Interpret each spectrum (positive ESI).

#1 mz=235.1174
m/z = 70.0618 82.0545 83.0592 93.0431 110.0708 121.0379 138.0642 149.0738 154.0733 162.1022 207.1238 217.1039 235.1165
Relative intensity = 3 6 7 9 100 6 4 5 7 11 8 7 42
ion = - - [C4H7N2+] [C5H5N2+] [C5H8N3+] [C6H5N2O+] [C6H8N3O+ (loss of C5H7NO)] - - [C9H12N3+ (loss of C2H3NO2)] [C10H15N4O+ (loss of CO)] - [C11H15N4O2+ (precursor)]
ID: Level 2: Cyclo(his-pro) | C11H14N4O2 | [M+H]+ | c1ncc(CC2NC(=O)C3CCCN3C2=O)[nH]1. (Organic acids and derivatives / Carboxylic acids and derivatives). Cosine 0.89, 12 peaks. Retention 0.3 min.

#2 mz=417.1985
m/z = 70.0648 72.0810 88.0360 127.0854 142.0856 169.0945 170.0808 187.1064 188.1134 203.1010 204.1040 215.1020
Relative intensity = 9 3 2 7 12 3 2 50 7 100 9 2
ion = [C4H8N+] - - [C6H11N2O+] [C7H12NO2+] - - [C8H15N2O3+] - [C8H15N2O4+] - -
ID: C17H29N4O8+; most likely C17H28N4O8 as [M+H]+. No structure assigned. Likely class: Polypeptides. Confidence 0.98. Retention 0.5 min.
Ranked candidates for C17H28N4O8 [M+H]+: CC(C)C(NC(=O)C(N)CC(=O)O)C(=O)N1CCCC1C(=O)NC(CO)C(=O)O (in silico), p=0.16; other, p=0.84

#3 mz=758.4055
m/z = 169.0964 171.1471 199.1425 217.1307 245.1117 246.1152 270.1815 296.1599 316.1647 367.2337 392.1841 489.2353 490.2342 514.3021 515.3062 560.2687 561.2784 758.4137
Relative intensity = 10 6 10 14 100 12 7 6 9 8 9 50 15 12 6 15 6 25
ion = [C8H13N2O2+] [C9H19N2O+] [C10H19N2O2+] [C13H17N2O+] - - - - - - - - - - - - - -
ID: C37H56N7O10+; most likely C37H55N7O10 as [M+H]+. No structure assigned. Likely class: Carboxylic acids and derivatives. Confidence 0.97. Retention 3.9 min.
Ranked candidates for C37H55N7O10 [M+H]+: CC(NC(=O)C(NC(=O)C(N)C(C)C)C(C)C)C(=O)N1CCCC1C(=O)NC(Cc1ccccc1)C(=O)N1CCCC1C(=O)NC(CCC(=O)O)C(=O)O (in silico), p=0.12; other, p=0.88

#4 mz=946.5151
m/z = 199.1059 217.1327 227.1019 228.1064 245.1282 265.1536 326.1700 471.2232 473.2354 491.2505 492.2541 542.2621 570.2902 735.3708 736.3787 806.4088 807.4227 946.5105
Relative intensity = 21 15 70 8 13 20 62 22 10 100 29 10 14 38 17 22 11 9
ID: Not annotated. Retention 5.2 min.

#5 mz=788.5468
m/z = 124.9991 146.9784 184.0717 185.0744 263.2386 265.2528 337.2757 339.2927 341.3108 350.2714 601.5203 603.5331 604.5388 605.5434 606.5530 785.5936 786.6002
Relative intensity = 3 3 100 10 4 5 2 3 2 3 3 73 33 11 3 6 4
ion = - - [C5H15NO4P+] - - [C18H33O+] - - - - - [C39H71O4+] - - - - -
ID: C42H79NO10P+; most likely C42H78NO10P as [M+H]+. No structure assigned. Likely class: Glycerophospholipids. Confidence 0.97. Retention 8.6 min.

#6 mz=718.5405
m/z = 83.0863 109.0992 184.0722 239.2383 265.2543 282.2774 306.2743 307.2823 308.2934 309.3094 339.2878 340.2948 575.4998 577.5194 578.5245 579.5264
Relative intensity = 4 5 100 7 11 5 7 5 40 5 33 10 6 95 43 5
ion = [C6H11+] [C8H13+] - - - [C18H36NO+] [C20H36NO+] - [C20H38NO+] [C21H41O+] [C21H39O3+] - [C37H67O4+] [C37H69O4+] - -
ID: Composition C39H77NO8P+; not identified further. Likely class: Glycerophospholipids. Confidence 1.00. Retention 8.7 min.

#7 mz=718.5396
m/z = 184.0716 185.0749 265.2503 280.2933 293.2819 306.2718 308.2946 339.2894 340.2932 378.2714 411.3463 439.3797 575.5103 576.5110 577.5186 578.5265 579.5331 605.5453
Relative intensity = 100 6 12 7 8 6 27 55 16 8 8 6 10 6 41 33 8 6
ion = [C5H15NO4P+] - [C18H33O+] - [C20H37O+] - [C20H38NO+] - - [C19H41NO4P+] [C25H47O4+] [C27H51O4+] [C34H72O4P+] - [C37H69O4+] [C33H73NO4P+] [C37H71O4+] -
ID: Composition C39H77NO8P+; not identified further. Likely class: Glycerophospholipids. Confidence 0.98. Retention 9.3 min.

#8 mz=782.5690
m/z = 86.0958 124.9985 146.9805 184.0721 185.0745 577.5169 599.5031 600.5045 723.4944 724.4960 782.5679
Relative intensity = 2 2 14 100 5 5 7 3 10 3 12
ion = - - [C2H5NaO4P+] - - - - - [C39H73NaO8P+ (loss of C3H9N)] - [C42H82NNaO8P+ (precursor)]
ID: Composition C42H82NNaO8P+; not identified further. Likely class: Glycerophospholipids. Confidence 0.97. Retention 9.4 min.

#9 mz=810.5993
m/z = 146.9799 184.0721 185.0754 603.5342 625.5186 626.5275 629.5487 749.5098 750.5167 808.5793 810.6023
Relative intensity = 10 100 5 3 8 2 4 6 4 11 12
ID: C46H85NO8P+; most likely C46H84NO8P as [M+H]+. No structure assigned. Likely class: Glycerophospholipids. Confidence 0.94. Retention 9.6 min.

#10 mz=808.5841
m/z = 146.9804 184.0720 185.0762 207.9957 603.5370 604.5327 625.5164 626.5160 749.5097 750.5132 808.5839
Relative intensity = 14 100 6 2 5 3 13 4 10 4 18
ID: Not annotated. Retention 9.7 min.

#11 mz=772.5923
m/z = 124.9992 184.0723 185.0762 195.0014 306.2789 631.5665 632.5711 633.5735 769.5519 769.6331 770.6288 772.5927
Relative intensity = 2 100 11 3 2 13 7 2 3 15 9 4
ion = - - - - - [C41H75O4+] - - - - - -
ID: Composition C43H83NO8P+; not identified further. Likely class: Glycerophospholipids. Confidence 0.97. Retention 10.0 min.

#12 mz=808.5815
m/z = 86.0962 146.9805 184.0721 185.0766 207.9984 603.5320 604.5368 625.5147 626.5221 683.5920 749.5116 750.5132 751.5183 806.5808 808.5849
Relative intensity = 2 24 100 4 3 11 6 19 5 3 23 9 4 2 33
ion = - [C2H5NaO4P+] - - - - - - - - [C41H75NaO8P+ (loss of C3H9N)] - - - -
ID: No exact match. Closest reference: PC 36:1 ([M+Na]+ 810.5983), shifted by -2.0157 (-H2). Formula C44H84NO8P, [M+Na]+. Reads as two fewer hydrogens (one more ring or double bond). The link is tentative. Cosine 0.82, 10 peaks. Retention 10.1 min.

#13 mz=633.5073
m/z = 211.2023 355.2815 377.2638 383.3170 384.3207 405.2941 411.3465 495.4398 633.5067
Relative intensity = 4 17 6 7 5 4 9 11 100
ion = [C14H27O+] - [C21H38NaO4+] [C23H43O4+] - [C23H42NaO4+] [C25H47O4+] - [C37H70NaO6+ (precursor)]
ID: C37H70NaO6+; most likely C37H70O6 as [M+Na]+. No structure assigned. Likely class: Glycerolipids. Confidence 0.94. Retention 10.1 min.

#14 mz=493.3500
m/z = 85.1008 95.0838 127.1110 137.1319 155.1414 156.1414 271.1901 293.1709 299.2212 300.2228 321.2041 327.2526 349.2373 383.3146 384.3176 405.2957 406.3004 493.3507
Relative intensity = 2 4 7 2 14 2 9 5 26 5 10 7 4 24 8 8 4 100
ion = [C6H13+] - [C8H15O+] [C10H17+] [C10H19O+] - [C15H27O4+] [C15H26NaO4+] [C17H31O4+] - [C17H30NaO4+] [C19H35O4+] - - - - - [C27H50NaO6+ (precursor)]
ID: C27H50NaO6+; most likely C27H50O6 as [M+Na]+. No structure assigned. Likely class: Glycerolipids. Confidence 0.98. Retention 10.3 min.

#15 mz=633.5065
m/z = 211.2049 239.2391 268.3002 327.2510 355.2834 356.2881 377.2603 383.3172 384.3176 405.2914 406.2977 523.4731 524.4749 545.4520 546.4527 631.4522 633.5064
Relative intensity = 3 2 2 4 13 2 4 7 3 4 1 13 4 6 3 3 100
ion = [C14H27O+] - - - [C21H39O4+] - [C21H38NaO4+] - - [C23H42NaO4+] - [C33H63O4+] - - - - [C37H70NaO6+ (precursor)]
ID: C37H70NaO6+; most likely C37H70O6 as [M+Na]+. No structure assigned. Likely class: Glycerolipids. Confidence 0.99. Retention 10.6 min.

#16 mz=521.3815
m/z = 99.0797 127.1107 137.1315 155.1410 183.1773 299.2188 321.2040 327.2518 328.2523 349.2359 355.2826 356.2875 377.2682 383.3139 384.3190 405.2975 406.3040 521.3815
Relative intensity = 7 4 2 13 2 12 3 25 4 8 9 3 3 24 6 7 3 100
ion = [C6H11O+] [C8H15O+] [C10H17+] [C10H19O+] - - [C17H30NaO4+] - - [C19H34NaO4+] - - - - - [C23H42NaO4+] - [C29H54NaO6+ (precursor)]
ID: C29H54NaO6+; most likely C29H54O6 as [M+Na]+. No structure assigned. Likely class: Glycerolipids. Confidence 0.99. Retention 10.7 min.

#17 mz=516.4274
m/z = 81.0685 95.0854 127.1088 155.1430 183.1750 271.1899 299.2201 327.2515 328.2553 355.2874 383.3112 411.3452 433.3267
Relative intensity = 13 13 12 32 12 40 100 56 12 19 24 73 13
ion = [C6H9+] [C7H11+] - [C10H19O+] [C12H23O+] [C15H27O4+] [C17H31O4+] [C19H35O4+] - - [C23H43O4+] [C25H47O4+] -
ID: Tentative composition C29H58NO6+. Retention 10.8 min.

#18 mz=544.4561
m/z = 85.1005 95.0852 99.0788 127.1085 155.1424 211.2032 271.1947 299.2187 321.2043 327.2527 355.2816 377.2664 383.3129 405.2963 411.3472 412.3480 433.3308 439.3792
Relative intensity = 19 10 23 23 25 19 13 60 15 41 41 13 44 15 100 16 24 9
ion = [C6H13+] [C7H11+] [C6H11O+] - [C10H19O+] [C14H27O+] - [C17H31O4+] - [C19H35O4+] [C21H39O4+] - [C23H43O4+] - - - - -
ID: Composition C31H62NO6+; not identified further. Likely class: Glycerolipids. Confidence 1.00. Retention 11.2 min.

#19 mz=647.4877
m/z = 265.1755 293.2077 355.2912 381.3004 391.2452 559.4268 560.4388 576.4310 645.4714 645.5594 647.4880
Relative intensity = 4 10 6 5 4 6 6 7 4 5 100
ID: No annotation. Retention 11.3 min.

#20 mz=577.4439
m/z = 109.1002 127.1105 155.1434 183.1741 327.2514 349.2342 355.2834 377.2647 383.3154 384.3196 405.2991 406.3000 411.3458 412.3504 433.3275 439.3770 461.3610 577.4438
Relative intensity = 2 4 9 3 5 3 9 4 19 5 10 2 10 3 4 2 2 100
ion = [C8H13+] [C8H15O+] [C10H19O+] [C12H23O+] - [C19H34NaO4+] [C21H39O4+] [C21H38NaO4+] [C23H43O4+] - [C23H42NaO4+] - - - [C25H46NaO4+] - [C27H50NaO4+] [C33H62NaO6+ (precursor)]
ID: C33H62NaO6+; most likely C33H62O6 as [M+Na]+. No structure assigned. Likely class: Glycerolipids. Confidence 0.98. Retention 11.7 min.

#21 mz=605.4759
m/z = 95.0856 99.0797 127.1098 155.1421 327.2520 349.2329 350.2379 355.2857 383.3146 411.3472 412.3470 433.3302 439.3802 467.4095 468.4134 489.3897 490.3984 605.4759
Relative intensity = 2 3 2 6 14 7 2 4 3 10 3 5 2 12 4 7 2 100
ion = [C7H11+] [C6H11O+] [C8H15O+] [C10H19O+] [C19H35O4+] [C19H34NaO4+] - [C21H39O4+] - [C25H47O4+] - [C25H46NaO4+] - [C29H55O4+] - [C29H54NaO4+] - [C35H66NaO6+ (precursor)]
ID: C35H66NaO6+; most likely C35H66O6 as [M+Na]+. No structure assigned. Likely class: Glycerolipids. Confidence 0.98. Retention 12.3 min.

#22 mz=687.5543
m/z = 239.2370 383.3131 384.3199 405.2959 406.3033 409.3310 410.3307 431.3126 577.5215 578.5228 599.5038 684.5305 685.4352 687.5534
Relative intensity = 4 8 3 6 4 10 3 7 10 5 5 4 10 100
ion = [C16H31O+] - - - - [C25H45O4+] - [C25H44NaO4+] [C39H70NaO+] - [C39H67O4+ (loss of C2H9NaO2)] - - [C41H76NaO6+ (precursor)]
ID: C41H76NaO6+; most likely C41H76O6 as [M+Na]+. No structure assigned. Likely class: Glycerolipids. Confidence 0.99. Retention 12.5 min.

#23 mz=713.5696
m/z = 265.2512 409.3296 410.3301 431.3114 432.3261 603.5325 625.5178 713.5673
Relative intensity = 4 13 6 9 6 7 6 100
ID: C43H78NaO6+; most likely C43H78O6 as [M+Na]+. No structure assigned. Likely class: Glycerolipids. Confidence 0.96. Retention 12.6 min.

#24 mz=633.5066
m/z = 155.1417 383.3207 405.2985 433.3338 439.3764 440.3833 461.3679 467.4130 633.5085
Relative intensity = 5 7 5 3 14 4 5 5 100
ion = [C10H19O+] - [C23H42NaO4+] - - - - - [C37H70NaO6+ (precursor)]
ID: Tentative composition C37H70NaO6+. Retention 13.1 min.

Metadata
Source given for the study: food metagenome
Mass spectrometer: maXis
Run details: extract: ethanol-water (19:1); method: C18 reverse phase UHPLC, maXis Impact HD, ESI positive, LC-MS/MS; material: Pecorino Crusca Antico 2 years
Title: GFOP - Food - Italy - Italy plate1
Accession: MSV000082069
